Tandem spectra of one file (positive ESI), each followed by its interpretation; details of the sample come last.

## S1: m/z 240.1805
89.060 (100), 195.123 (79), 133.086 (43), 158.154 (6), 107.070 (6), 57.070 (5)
Ion C10H26NO5+, likely [M+NH4]+ of C10H22O5; structure open. Likely class: Organooxygen compounds. Estimated probability 0.94. Retention time: 0.6 min.
Possible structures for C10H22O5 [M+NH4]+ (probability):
3,6,9,12-Tetraoxatetradecan-1-ol, CCOCCOCCOCCOCCO, p=50%
other, p=50%
Annotated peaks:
57.070 C4H9+
89.060 C4H9O2+
107.070 C4H11O3+
158.154 C9H20NO+ (loss of CH6O4)
195.123 C8H19O5+ (loss of C2H7N)

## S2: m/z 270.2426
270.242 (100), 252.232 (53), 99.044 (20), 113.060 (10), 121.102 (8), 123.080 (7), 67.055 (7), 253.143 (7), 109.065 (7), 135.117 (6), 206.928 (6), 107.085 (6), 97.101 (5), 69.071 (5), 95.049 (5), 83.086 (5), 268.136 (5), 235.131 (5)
Ion C16H32NO2+, likely [M+H]+ of C16H31NO2; structure open. Estimated probability 0.73. Retention time: 3.9 min.
Annotated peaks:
67.055 C5H7+
69.071 C5H9+
83.086 C6H11+
95.049 C6H7O+
97.101 C7H13+
99.044 C5H7O2+
107.085 C8H11+
109.065 C7H9O+
113.060 C6H9O2+
121.102 C9H13+
123.080 C8H11O+
135.117 C10H15+
252.232 C16H30NO+ (loss of H2O)
270.242 C16H32NO2+ (precursor)

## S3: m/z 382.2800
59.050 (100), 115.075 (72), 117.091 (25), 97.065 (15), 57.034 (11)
Ion C18H40NO7+, likely [M+NH4]+ of C18H36O7; structure open. Likely class: Organooxygen compounds. Estimated probability 0.98. Retention time: 3.9 min.
Annotated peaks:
57.034 C3H5O+
59.050 C3H7O+
97.065 C6H9O+
115.075 C6H11O2+
117.091 C6H13O2+

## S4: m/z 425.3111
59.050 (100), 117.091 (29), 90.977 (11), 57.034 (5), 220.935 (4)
[M+H]+ of C21H44O8: PPG (7), CC(O)COC(C)COC(C)COC(C)COC(C)COC(C)COC(C)CO. Likely class: Organooxygen compounds. Estimated probability 0.95. Retention time: 4.2 min.
Possible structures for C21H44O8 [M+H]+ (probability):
PPG (7), CC(O)COC(C)COC(C)COC(C)COC(C)COC(C)COC(C)CO, p=95%
other, p=5%
Annotated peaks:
57.034 C3H5O+
59.050 C3H7O+
117.091 C6H13O2+

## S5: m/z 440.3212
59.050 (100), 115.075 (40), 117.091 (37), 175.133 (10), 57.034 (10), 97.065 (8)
Ion C21H46NO8+, likely [M+NH4]+ of C21H42O8; structure open. Estimated probability 1.00. Retention time: 4.3 min.
Possible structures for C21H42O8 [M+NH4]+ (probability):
CC(O)COC(C)COC(C)COC(C)COC(C)COC(C)COCC1CO1 (in silico), p=10%
CC(=O)COC(C)COC(C)COC(C)COC(C)COC(C)COC(C)CO (in silico), p=3%
other, p=87%
Annotated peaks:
57.034 C3H5O+
59.050 C3H7O+
97.065 C6H9O+
115.075 C6H11O2+
117.091 C6H13O2+
175.133 C9H19O3+

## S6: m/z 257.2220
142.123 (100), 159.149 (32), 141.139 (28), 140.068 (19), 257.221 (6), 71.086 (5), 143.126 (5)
Ion C14H29N2O2+, likely [M+H]+ of C14H28N2O2; structure open. Estimated probability 0.98. Retention time: 4.4 min.
Possible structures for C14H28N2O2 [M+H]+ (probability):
N-[2-(hexanoylamino)ethyl]hexanamide, CCCCCC(=O)NCCNC(=O)CCCCC, p=48%
other, p=52%
Annotated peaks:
71.086 C5H11+
141.139 C8H17N2+
142.123 C8H16NO+
159.149 C8H19N2O+ (loss of C6H10O)
257.221 C14H29N2O2+ (precursor)

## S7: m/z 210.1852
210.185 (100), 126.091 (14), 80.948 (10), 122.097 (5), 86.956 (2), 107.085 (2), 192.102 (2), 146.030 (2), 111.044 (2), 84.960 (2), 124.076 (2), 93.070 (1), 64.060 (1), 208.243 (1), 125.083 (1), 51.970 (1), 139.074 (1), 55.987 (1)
Ion formula C13H24NO+; adduct and structure open. Estimated probability 0.94. Retention time: 4.4 min.
Annotated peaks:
93.070 C7H9+
107.085 C8H11+
122.097 C8H12N+ (loss of C5H12O)
124.076 C7H10NO+ (loss of C6H14)
126.091 C7H12NO+ (loss of C6H12)
210.185 C13H24NO+ (precursor)

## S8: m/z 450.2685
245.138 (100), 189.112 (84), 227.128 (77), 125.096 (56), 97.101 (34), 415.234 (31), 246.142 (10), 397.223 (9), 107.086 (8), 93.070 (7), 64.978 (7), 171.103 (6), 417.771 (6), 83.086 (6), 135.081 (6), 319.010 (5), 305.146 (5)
Ion formula probably C21H40NO9+. Retention time: 4.5 min.
Annotated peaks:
83.086 C6H11+
93.070 C7H9+
97.101 C7H13+
107.086 C8H11+
125.096 C8H13O+
135.081 C9H11O+
171.103 C9H15O3+
189.112 C9H17O4+
227.128 C12H19O4+
245.138 C12H21O5+
397.223 C21H33O7+ (loss of 2 H2O + NH3)
415.234 C21H35O8+ (loss of H2O + NH3)

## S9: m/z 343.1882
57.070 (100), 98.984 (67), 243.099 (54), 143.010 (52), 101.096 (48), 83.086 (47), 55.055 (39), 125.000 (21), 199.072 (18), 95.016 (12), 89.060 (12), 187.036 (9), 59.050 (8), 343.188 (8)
Ion C14H32O7P+, likely [M+H]+ of C14H31O7P; structure open. Likely class: Organic phosphoric acids and derivatives. Estimated probability 0.96. Retention time: 4.7 min.
Possible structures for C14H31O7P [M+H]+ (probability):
bis(2-butoxyethyl) 2-hydroxyethyl phosphate, CCCCOCCOP(=O)(OCCO)OCCOCCCC, p=30%
CCCCOCCOCCOP(=O)(O)OCCOCCCC (in silico), p=11%
other, p=59%
Annotated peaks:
55.055 C4H7+
57.070 C4H9+
59.050 C3H7O+
83.086 C6H11+
89.060 C4H9O2+
98.984 H4O4P+
101.096 C6H13O+
125.000 C2H6O4P+
143.010 C2H8O5P+
187.036 C4H12O6P+
199.072 C6H16O5P+
243.099 C8H20O6P+
343.188 C14H32O7P+ (precursor)

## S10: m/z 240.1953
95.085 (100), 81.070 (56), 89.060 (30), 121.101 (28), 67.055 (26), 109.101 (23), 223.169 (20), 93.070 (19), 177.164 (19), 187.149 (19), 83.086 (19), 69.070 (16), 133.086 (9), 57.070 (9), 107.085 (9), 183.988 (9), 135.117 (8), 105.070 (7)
Ion formula C14H26NO2+; adduct and structure open. Estimated probability 0.99. Retention time: 4.8 min.
Annotated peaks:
57.070 C4H9+
67.055 C5H7+
69.070 C5H9+
81.070 C6H9+
83.086 C6H11+
93.070 C7H9+
95.085 C7H11+
105.070 C8H9+
107.085 C8H11+
109.101 C8H13+
121.101 C9H13+
135.117 C10H15+
177.164 C13H21+ (loss of CH5NO2)
187.149 C14H19+ (loss of 2 H2O + NH3)
223.169 C14H23O2+ (loss of NH3)

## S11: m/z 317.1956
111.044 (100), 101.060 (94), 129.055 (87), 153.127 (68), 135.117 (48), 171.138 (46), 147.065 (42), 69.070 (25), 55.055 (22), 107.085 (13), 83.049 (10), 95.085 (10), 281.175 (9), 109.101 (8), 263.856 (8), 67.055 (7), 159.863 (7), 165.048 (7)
Ion C16H29O6+, likely [M+H]+ of C16H28O6; structure open. Estimated probability 0.96. Retention time: 4.8 min.
Annotated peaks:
55.055 C4H7+
67.055 C5H7+
69.070 C5H9+
83.049 C5H7O+
95.085 C7H11+
101.060 C5H9O2+
107.085 C8H11+
109.101 C8H13+
111.044 C6H7O2+
129.055 C6H9O3+
135.117 C10H15+
147.065 C6H11O4+
153.127 C10H17O+
171.138 C10H19O2+
281.175 C16H25O4+ (loss of 2 H2O)

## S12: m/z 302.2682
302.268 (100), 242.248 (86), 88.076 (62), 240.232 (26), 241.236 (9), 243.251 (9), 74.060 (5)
Ion C17H36NO3+, likely [M+H]+ of C17H35NO3; structure open. Estimated probability 0.70. Retention time: 5.0 min.
Possible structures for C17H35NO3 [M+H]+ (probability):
3-[dodecyl(2-hydroxyethyl)amino]propanoic acid, CCCCCCCCCCCCN(CCO)CCC(=O)O, p=25%
other, p=75%
Annotated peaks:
74.060 C3H8NO+
88.076 C4H10NO+
240.232 C15H30NO+ (loss of C2H6O2)
242.248 C15H32NO+ (loss of C2H4O2)
302.268 C17H36NO3+ (precursor)

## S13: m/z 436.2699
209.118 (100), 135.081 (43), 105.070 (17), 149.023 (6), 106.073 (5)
Ion C24H38NO6+, likely [M+NH4]+ of C24H34O6; structure open. Likely class: Benzene and substituted derivatives. Estimated probability 0.97. Retention time: 5.1 min.
Possible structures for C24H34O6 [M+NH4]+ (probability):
CC(C)OCC(O)COc1ccc(C(C)(C)c2ccc(OCC(O)CO)cc2)cc1, p=45%
other, p=55%
Annotated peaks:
105.070 C8H9+
135.081 C9H11O+
149.023 C8H5O3+
209.118 C12H17O3+

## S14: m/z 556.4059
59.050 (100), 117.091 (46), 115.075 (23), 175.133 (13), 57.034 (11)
Ion C27H58NO10+, likely [M+NH4]+ of C27H54O10; structure open. Likely class: Organooxygen compounds. Estimated probability 0.95. Retention time: 5.1 min.
Possible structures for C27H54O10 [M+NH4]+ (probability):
CC(O)COC(C)COC(C)COC(C)COC(C)COC(C)COC(C)COC(C)COCC1CO1 (in silico), p=11%
CC(CO)OCC(C)OCC(C)OCC(C)OCC(C)OCC(C)OCC(C)OCC(C)OCC1CO1 (in silico), p=3%
other, p=86%
Annotated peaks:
57.034 C3H5O+
59.050 C3H7O+
115.075 C6H11O2+
117.091 C6H13O2+
175.133 C9H19O3+

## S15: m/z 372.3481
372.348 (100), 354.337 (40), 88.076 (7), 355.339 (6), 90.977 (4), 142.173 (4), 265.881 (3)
Ion formula C22H46NO3+; adduct and structure open. Estimated probability 0.99. Retention time: 5.4 min.
Annotated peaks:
88.076 C4H10NO+
354.337 C22H44NO2+ (loss of H2O)
372.348 C22H46NO3+ (precursor)

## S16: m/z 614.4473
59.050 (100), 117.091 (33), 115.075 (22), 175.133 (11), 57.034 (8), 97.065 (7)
Ion C30H64NO11+, likely [M+NH4]+ of C30H60O11; structure open. Likely class: Organooxygen compounds. Estimated probability 0.96. Retention time: 5.4 min.
Possible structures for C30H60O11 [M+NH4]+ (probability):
CC(O)COC(C)COC(C)COC(C)COC(C)COC(C)COC(C)COC(C)COC(C)COCC1CO1 (in silico), p=16%
CC(CO)OCC(C)OCC(C)OCC(C)OCC(C)OCC(C)OCC(C)OCC(C)OCC(C)OCC1CO1 (in silico), p=6%
other, p=78%
Annotated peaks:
57.034 C3H5O+
59.050 C3H7O+
97.065 C6H9O+
115.075 C6H11O2+
117.091 C6H13O2+
175.133 C9H19O3+

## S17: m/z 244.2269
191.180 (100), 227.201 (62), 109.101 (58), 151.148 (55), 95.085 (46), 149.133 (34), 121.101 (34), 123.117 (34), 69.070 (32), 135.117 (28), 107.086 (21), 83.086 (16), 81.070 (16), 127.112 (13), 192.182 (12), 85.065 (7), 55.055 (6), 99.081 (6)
Ion formula C14H30NO2+; adduct and structure open. Estimated probability 1.00. Retention time: 5.5 min.
Annotated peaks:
55.055 C4H7+
69.070 C5H9+
81.070 C6H9+
83.086 C6H11+
85.065 C5H9O+
95.085 C7H11+
99.081 C6H11O+
107.086 C8H11+
109.101 C8H13+
121.101 C9H13+
123.117 C9H15+
127.112 C8H15O+
149.133 C11H17+ (loss of C3H13NO2)
151.148 C11H19+ (loss of C3H11NO2)
191.180 C14H23+ (loss of 2 H2O + NH3)
227.201 C14H27O2+ (loss of NH3)

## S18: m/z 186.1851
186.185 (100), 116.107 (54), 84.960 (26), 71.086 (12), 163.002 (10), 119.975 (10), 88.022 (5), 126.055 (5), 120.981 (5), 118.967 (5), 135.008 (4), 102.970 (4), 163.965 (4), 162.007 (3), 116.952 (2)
Ion C11H24NO+, likely [M+H]+ of C11H23NO; structure open. Estimated probability 0.94. Retention time: 5.5 min.
Possible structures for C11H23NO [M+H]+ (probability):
3-methyl-N-(2-methylbutyl)pentanamide, CCC(C)CNC(=O)CC(C)CC, p=12%
other, p=88%
Annotated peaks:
71.086 C5H11+
116.107 C6H14NO+ (loss of C5H10)
186.185 C11H24NO+ (precursor)

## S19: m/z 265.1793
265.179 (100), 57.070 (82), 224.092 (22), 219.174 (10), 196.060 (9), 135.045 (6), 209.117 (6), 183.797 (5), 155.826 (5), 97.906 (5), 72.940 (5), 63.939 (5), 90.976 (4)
Ion C16H25O3+, likely [M+H]+ of C16H24O3; structure open. Estimated probability 0.95. Retention time: 5.6 min.
Possible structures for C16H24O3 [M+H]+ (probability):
2-(3,5-ditert-butyl-4-hydroxyphenyl)acetic acid, CC(C)(C)c1cc(CC(=O)O)cc(C(C)(C)C)c1O, p=9%
1-(3,5-ditert-butyl-4-hydroxyphenyl)-2-hydroxyethanone, CC(C)(C)c1cc(C(=O)CO)cc(C(C)(C)C)c1O (in silico), p=3%
other, p=88%
Annotated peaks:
57.070 C4H9+
135.045 C8H7O2+
209.117 C12H17O3+ (loss of C4H8)
219.174 C15H23O+ (loss of CH2O2)
265.179 C16H25O3+ (precursor)

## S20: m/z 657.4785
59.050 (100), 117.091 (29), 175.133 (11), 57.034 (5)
[M+H]+ of C33H68O12: PPG (11), CC(O)COC(C)COC(C)COC(C)COC(C)COC(C)COC(C)COC(C)COC(C)COC(C)COC(C)CO. Likely class: Organooxygen compounds. Estimated probability 0.93. Retention time: 5.6 min.
Possible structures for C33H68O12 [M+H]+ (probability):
PPG (11), CC(O)COC(C)COC(C)COC(C)COC(C)COC(C)COC(C)COC(C)COC(C)COC(C)COC(C)CO, p=93%
other, p=7%
Annotated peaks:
57.034 C3H5O+
59.050 C3H7O+
117.091 C6H13O2+
175.133 C9H19O3+

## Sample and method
Sample: a blank or control run
